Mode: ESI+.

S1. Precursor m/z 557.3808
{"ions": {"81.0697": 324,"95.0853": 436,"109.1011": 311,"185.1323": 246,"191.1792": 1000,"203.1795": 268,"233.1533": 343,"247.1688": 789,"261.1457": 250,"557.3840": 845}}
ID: C34H53O6+; most likely C34H52O6 as [M+H]+. No structure assigned. Likely class: Prenol lipids. Confidence 0.95. RT = 8.0 min.
Fragment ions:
  81.0697 = C6H9+
  95.0853 = C7H11+
  109.1011 = C8H13+
  185.1323 = C14H17+
  191.1792 = C14H23+
  203.1795 = C15H23+
  233.1533 = C15H21O2+
  247.1688 = C16H23O2+
  557.3840 = precursor

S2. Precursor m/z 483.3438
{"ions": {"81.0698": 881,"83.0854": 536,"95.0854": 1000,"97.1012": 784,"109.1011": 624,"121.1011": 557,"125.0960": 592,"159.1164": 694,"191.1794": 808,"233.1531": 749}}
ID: Ion formula C29H48NaO4+; adduct and structure open. This ion alone may not settle the call. Confidence 0.96. RT = 8.1 min.
Fragment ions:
  81.0698 = C6H9+
  83.0854 = C6H11+
  95.0854 = C7H11+
  97.1012 = C7H13+
  109.1011 = C8H13+
  159.1164 = C12H15+
  191.1794 = C14H23+
  233.1531 = C15H21O2+

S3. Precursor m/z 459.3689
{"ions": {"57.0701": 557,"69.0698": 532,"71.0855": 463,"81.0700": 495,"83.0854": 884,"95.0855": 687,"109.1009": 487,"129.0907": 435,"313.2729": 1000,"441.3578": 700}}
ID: Ion C27H47N4O2+; neutral C27H46N4O2, RDBE 7; structure open. RT = 8.5 min.
Fragment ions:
  57.0701 = C4H9+
  69.0698 = C5H9+
  71.0855 = C5H11+
  81.0700 = C6H9+
  83.0854 = C6H11+
  95.0855 = C7H11+
  109.1009 = C8H13+
  129.0907 = C7H13O2+
  441.3578 = C27H45N4O+ (H2O lost)

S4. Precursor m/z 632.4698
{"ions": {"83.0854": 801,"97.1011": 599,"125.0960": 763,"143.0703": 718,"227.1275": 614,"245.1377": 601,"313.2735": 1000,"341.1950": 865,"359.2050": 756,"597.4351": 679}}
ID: Ion formula C34H66NO9+; adduct and structure open. Confidence 0.99. RT = 8.9 min.
Fragment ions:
  83.0854 = C6H11+
  97.1011 = C7H13+
  143.0703 = C7H11O3+
  227.1275 = C12H19O4+
  245.1377 = C12H21O5+
  313.2735 = C19H37O3+
  341.1950 = C18H29O6+
  359.2050 = C18H31O7+
  597.4351 = C34H61O8+ (H2O + NH3 lost)

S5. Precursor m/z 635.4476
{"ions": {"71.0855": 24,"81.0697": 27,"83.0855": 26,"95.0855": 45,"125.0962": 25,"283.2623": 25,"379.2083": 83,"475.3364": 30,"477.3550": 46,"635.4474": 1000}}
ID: C35H64NaO8+; most likely C35H64O8 as [M+Na]+. No structure assigned. Confidence 0.92. RT = 9.4 min.
Fragment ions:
  71.0855 = C5H11+
  81.0697 = C6H9+
  83.0855 = C6H11+
  95.0855 = C7H11+
  283.2623 = C18H35O2+
  379.2083 = C19H32NaO6+
  477.3550 = C27H50NaO5+
  635.4474 = precursor

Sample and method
Source given for the study: built environment
Mass spectrometer: Q Exactive
Setting: office building
Material: metal surface swab
Surface location: building_door_handle
Extract: 50% ethanol
Method: C18 positive ESI Q Exactive Plus
Data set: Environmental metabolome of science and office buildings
